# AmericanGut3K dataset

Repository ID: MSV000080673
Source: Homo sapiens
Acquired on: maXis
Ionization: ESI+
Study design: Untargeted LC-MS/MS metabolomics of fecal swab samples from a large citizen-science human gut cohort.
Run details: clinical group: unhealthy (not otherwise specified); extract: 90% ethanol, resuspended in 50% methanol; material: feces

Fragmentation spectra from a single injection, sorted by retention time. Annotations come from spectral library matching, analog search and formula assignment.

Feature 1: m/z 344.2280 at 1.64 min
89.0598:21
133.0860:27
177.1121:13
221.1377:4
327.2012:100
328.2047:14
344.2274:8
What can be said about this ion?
[M+NH4]+ of C14H30O8: heptaethylene glycol, OCCOCCOCCOCCOCCOCCOCCO.
Structure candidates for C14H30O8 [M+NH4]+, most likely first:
  heptaethylene glycol, OCCOCCOCCOCCOCCOCCOCCO: 97%
  not listed: 3%
Fragment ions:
  m/z 89.0598 C4H9O2+ from *CCOCCO
  m/z 327.2012 C14H31O8+
  m/z 344.2274 C14H34NO8+ (precursor)

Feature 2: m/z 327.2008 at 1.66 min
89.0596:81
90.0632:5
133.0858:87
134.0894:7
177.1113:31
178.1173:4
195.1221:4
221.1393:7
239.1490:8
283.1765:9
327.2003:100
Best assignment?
Ion formula C14H31O8+; adduct and structure open. Possibly an in-source product of 1.
Fragment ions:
  m/z 89.0596 C4H9O2+
  m/z 195.1221 C8H19O5+
  m/z 221.1393 C10H21O5+
  m/z 239.1490 C10H23O6+
  m/z 327.2003 C14H31O8+ (precursor)

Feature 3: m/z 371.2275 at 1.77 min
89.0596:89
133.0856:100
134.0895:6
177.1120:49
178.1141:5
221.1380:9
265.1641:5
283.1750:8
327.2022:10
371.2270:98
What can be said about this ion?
Ion formula C16H35O9+; adduct and structure open. Class: Organooxygen compounds.
Fragment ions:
  m/z 89.0596 C4H9O2+
  m/z 221.1380 C10H21O5+
  m/z 265.1641 C12H25O6+
  m/z 283.1750 C12H27O7+
  m/z 327.2022 C14H31O8+
  m/z 371.2270 C16H35O9+ (precursor)

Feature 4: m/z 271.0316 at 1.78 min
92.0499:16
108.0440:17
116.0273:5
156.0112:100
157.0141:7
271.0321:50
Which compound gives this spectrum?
[M+H]+ of sulfamethizole (C9H10N4O2S2); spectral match. Cc1nnc(NS(=O)(=O)c2ccc(N)cc2)s1 Isomers are not excluded.
Fragment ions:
  m/z 92.0499 C6H6N+ from *c1ccc(N)cc1
  m/z 108.0440 C6H6NO+
  m/z 116.0273 C3H6N3S+
  m/z 156.0112 C6H6NO2S+ from *S(=O)(=O)c1ccc(N)cc1
  m/z 271.0321 C9H11N4O2S2+ (precursor)

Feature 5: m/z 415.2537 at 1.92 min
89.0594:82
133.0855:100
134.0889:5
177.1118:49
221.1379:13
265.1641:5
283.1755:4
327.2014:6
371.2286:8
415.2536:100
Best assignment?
Putatively Nonaethylene glycol (C18H38O10, [M+H]+): OCCOCCOCCOCCOCCOCCOCCOCCOCCO No standard was run, so an isomer is possible.
Fragment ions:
  m/z 89.0594 C4H9O2+ from *CCOCCO
  m/z 221.1379 C10H21O5+ from *CCOCCOCCOCCOCCO
  m/z 265.1641 C12H25O6+ from *CCOCCOCCOCCOCCOCCO
  m/z 283.1755 C12H27O7+ from *OCCOCCOCCOCCOCCOCCO
  m/z 327.2014 C14H31O8+ from *OCCOCCOCCOCCOCCOCCOCCO
  m/z 371.2286 C16H35O9+
  m/z 415.2536 C18H39O10+ (precursor)

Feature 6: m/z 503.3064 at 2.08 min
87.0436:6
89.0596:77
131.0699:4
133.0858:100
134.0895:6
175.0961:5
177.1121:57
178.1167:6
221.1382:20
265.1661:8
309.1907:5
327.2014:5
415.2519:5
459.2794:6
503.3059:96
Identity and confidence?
[M+H]+, C22H46O12, OCCOCCOCCOCCOCCOCCOCCOCCOCCOCCOCCO, undecaethylene glycol [level 2].
Fragment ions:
  m/z 87.0436 C4H7O2+
  m/z 89.0596 C4H9O2+ from *CCOCCO
  m/z 131.0699 C6H11O3+
  m/z 175.0961 C8H15O4+
  m/z 221.1382 C10H21O5+ from *CCOCCOCCOCCOCCO
  m/z 327.2014 C14H31O8+ from *OCCOCCOCCOCCOCCOCCOCCO
  m/z 503.3059 C22H47O12+ (precursor)

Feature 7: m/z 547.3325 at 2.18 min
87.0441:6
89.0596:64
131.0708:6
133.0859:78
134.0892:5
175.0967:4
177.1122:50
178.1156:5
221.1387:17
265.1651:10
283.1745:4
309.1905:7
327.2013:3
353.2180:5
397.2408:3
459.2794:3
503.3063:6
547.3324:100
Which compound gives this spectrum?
Ion formula C24H51O13+; adduct and structure open.
Fragment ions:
  m/z 87.0441 C4H7O2+
  m/z 89.0596 C4H9O2+
  m/z 131.0708 C6H11O3+
  m/z 175.0967 C8H15O4+
  m/z 221.1387 C10H21O5+
  m/z 265.1651 C12H25O6+
  m/z 283.1745 C12H27O7+
  m/z 309.1905 C14H29O7+
  m/z 327.2013 C14H31O8+
  m/z 353.2180 C16H33O8+
  m/z 397.2408 C18H37O9+
  m/z 459.2794 C20H43O11+
  m/z 503.3063 C22H47O12+
  m/z 547.3324 C24H51O13+ (precursor)

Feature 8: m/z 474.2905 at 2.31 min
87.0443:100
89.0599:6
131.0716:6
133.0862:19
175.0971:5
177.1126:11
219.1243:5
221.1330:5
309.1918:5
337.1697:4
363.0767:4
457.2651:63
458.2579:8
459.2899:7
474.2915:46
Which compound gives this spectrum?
Likely formula C20H40O11 ([M+NH4]+, ion C20H44NO11+).
Structure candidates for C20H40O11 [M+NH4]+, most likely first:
  CC(=O)OCCOCCOCCOCCOCCOCCOCCOCCOCCO (in silico): 20%
  not listed: 80%
Fragment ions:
  m/z 87.0443 C4H7O2+
  m/z 89.0599 C4H9O2+
  m/z 175.0971 C8H15O4+
  m/z 221.1330 C17H17+
  m/z 309.1918 C14H29O7+
  m/z 457.2651 C20H41O11+
  m/z 458.2579 C19H40NO11+
  m/z 474.2915 C20H44NO11+ (precursor)

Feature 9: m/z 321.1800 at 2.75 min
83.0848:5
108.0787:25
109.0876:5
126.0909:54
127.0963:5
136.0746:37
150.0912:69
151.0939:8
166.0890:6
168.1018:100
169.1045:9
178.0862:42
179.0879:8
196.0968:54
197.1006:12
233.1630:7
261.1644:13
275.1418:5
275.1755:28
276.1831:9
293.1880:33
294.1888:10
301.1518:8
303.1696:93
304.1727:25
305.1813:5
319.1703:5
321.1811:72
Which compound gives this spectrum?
Likely formula C17H24N2O4 ([M+H]+, ion C17H25N2O4+).
Fragment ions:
  m/z 83.0848 C6H11+
  m/z 126.0909 C7H12NO+
  m/z 136.0746 C8H10NO+
  m/z 150.0912 C9H12NO+
  m/z 168.1018 C9H14NO2+
  m/z 178.0862 C10H12NO2+
  m/z 196.0968 C10H14NO3+
  m/z 233.1630 C14H21N2O+
  m/z 275.1755 C16H23N2O2+
  m/z 303.1696 C17H23N2O3+
  m/z 321.1811 C17H25N2O4+ (precursor)

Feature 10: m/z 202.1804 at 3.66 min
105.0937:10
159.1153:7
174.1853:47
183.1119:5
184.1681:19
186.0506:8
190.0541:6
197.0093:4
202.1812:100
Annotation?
Likely formula C11H23NO2 ([M+H]+, ion C11H24NO2+).
Structure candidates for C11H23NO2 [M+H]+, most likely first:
  11-aminoundecanoicacid, NCCCCCCCCCCC(=O)O: 16%
  not listed: 84%
Fragment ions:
  m/z 174.1853 C10H24NO+
  m/z 184.1681 C11H22NO+
  m/z 202.1812 C11H24NO2+ (precursor)

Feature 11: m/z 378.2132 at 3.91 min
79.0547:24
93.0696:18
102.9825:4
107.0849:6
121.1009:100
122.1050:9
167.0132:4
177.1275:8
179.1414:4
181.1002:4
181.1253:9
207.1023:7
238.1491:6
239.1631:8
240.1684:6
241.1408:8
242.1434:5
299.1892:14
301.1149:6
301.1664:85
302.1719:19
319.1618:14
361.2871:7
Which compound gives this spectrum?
Likely formula C17H28O8 ([M+NH4]+, ion C17H32NO8+).
Structure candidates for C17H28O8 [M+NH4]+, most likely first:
  [5-acetyloxy-3,3-bis(2-acetyloxyethyl)pentyl] acetate, CC(=O)OCCC(CCOC(C)=O)(CCOC(C)=O)CCOC(C)=O: 14%
  4,6,8-triacetyloxynonan-2-yl acetate, CC(=O)OC(C)CC(CC(CC(C)OC(C)=O)OC(C)=O)OC(C)=O: 11%
  [(2R,3R,4R,5S)-3,4,5-triacetyloxynonan-2-yl] acetate, CCCCC(OC(C)=O)C(OC(C)=O)C(OC(C)=O)C(C)OC(C)=O: 6%
  CC(=O)OCC(CCCCCC(COC(C)=O)OC(C)=O)OC(C)=O (in silico): 3%
  not listed: 66%
Fragment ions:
  m/z 79.0547 C6H7+
  m/z 93.0696 C7H9+
  m/z 107.0849 C8H11+
  m/z 121.1009 C9H13+
  m/z 177.1275 C12H17O+
  m/z 181.1002 C14H13+
  m/z 207.1023 C12H15O3+
  m/z 239.1631 C14H23O3+

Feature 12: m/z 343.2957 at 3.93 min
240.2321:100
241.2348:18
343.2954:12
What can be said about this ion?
Ion formula C19H39N2O3+; adduct and structure open.
Fragment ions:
  m/z 240.2321 C15H30NO+
  m/z 343.2954 C19H39N2O3+ (precursor)

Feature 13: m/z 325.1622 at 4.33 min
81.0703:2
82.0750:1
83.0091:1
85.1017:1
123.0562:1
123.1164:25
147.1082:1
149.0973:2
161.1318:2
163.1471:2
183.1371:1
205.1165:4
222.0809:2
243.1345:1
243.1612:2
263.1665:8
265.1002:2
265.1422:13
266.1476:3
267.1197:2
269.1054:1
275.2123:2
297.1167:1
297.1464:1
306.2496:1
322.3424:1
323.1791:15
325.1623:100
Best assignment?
Likely formula C15H26O6 ([M+Na]+, ion C15H26NaO6+).
Structure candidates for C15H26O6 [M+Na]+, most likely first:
  2,2-bis(acetyloxymethyl)heptyl acetate, CCCCCC(COC(C)=O)(COC(C)=O)COC(C)=O: 8%
  (3,6-diacetyloxy-2,4-dimethylheptyl) acetate, CC(=O)OCC(C)C(OC(C)=O)C(C)CC(C)OC(C)=O: 8%
  not listed: 84%
Fragment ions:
  m/z 81.0703 C6H9+
  m/z 85.1017 C6H13+
  m/z 123.1164 C9H15+
  m/z 161.1318 C12H17+
  m/z 163.1471 C12H19+
  m/z 183.1371 C11H19O2+
  m/z 267.1197 C12H20NaO5+
  m/z 325.1623 C15H26NaO6+ (precursor)

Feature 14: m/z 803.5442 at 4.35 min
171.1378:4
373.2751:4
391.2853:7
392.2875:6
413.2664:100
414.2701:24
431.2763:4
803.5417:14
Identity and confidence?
Ion formula C48H76NaO8+; adduct and structure open.
Fragment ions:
  m/z 171.1378 C10H19O2+
  m/z 373.2751 C24H37O3+
  m/z 391.2853 C24H39O4+
  m/z 803.5417 C48H76NaO8+ (precursor)

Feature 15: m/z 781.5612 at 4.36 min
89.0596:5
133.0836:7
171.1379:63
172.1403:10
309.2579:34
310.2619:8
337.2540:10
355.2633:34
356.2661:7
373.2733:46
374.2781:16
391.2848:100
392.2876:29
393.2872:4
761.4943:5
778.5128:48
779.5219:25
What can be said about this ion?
Ion formula C48H77O8+; adduct and structure open.
Fragment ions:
  m/z 171.1379 C10H19O2+
  m/z 309.2579 C23H33+
  m/z 337.2540 C24H33O+
  m/z 355.2633 C24H35O2+
  m/z 373.2733 C24H37O3+
  m/z 391.2848 C24H39O4+

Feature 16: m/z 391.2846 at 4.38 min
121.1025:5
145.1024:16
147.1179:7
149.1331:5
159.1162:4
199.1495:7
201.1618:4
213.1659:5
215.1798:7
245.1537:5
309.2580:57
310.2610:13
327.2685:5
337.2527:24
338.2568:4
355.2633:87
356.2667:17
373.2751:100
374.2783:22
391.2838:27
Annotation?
[M+H]+ of 12-Ketolithocholic acid (C24H38O4); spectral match. CC(CCC(=O)O)C1CCC2C3CCC4CC(O)CCC4(C)C3CC(=O)C12C.
Fragment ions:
  m/z 149.1331 C11H17+
  m/z 215.1798 C16H23+
  m/z 245.1537 C16H21O2+
  m/z 309.2580 C23H33+
  m/z 327.2685 C23H35O+
  m/z 337.2527 C24H33O+
  m/z 355.2633 C24H35O2+
  m/z 373.2751 C24H37O3+
  m/z 391.2838 C24H39O4+ (precursor)

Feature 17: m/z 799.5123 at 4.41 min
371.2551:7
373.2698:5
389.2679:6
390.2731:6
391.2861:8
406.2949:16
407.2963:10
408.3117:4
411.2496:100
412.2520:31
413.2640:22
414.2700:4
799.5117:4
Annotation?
Ion formula C48H72NaO8+; adduct and structure open.
Fragment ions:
  m/z 373.2698 C22H38NaO3+
  m/z 407.2963 C28H39O2+
  m/z 413.2640 C24H38NaO4+
  m/z 799.5117 C48H72NaO8+ (precursor)

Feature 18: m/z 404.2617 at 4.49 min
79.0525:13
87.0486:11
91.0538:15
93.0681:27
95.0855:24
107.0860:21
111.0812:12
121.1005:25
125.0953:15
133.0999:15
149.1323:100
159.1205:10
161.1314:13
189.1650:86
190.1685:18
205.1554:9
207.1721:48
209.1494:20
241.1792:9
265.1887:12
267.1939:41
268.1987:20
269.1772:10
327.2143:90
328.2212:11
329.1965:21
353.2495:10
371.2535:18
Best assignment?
Likely formula C20H34O7 ([M+NH4]+, ion C20H38NO7+).
Fragment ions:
  m/z 91.0538 C7H7+
  m/z 95.0855 C7H11+
  m/z 107.0860 C8H11+
  m/z 111.0812 C7H11O+
  m/z 121.1005 C9H13+
  m/z 125.0953 C8H13O+
  m/z 149.1323 C11H17+
  m/z 161.1314 C12H17+
  m/z 241.1792 C14H25O3+
  m/z 267.1939 C16H27O3+
  m/z 269.1772 C18H23NO+•
  m/z 327.2143 C18H31O5+
  m/z 329.1965 C17H29O6+

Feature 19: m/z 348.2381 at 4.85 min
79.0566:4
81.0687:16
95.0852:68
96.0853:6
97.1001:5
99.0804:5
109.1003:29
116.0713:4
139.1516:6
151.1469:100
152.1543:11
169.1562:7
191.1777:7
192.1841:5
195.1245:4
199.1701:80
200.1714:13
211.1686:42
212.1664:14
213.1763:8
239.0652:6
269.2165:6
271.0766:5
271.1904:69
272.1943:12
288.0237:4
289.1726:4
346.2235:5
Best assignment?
Likely formula C17H30O6 ([M+NH4]+, ion C17H34NO6+).
Structure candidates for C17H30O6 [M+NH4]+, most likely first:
  CCCCCCCCC(OC(C)=O)C(COC(C)=O)OC(C)=O (in silico): 15%
  2,2-bis(acetyloxymethyl)nonyl acetate, CCCCCCCC(COC(C)=O)(COC(C)=O)COC(C)=O: 9%
  (3,7-diacetyloxy-2,8-dimethylnonan-5-yl) acetate, CC(=O)OC(CC(OC(C)=O)C(C)C)CC(OC(C)=O)C(C)C: 5%
  not listed: 71%
Fragment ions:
  m/z 81.0687 C6H9+
  m/z 95.0852 C7H11+
  m/z 97.1001 C7H13+
  m/z 99.0804 C6H11O+
  m/z 109.1003 C8H13+
  m/z 151.1469 C11H19+
  m/z 199.1701 C12H23O2+
  m/z 211.1686 C13H23O2+
  m/z 271.1904 C15H27O4+

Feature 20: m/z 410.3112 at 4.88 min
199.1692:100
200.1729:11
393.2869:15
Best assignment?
Likely formula C20H40O7 ([M+NH4]+, ion C20H44NO7+).
Structure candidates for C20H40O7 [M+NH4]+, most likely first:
  CCCCCCCCCC(=O)OCCOCCOCCOCCOCCO: 41%
  not listed: 59%
Fragment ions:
  m/z 199.1692 C12H23O2+
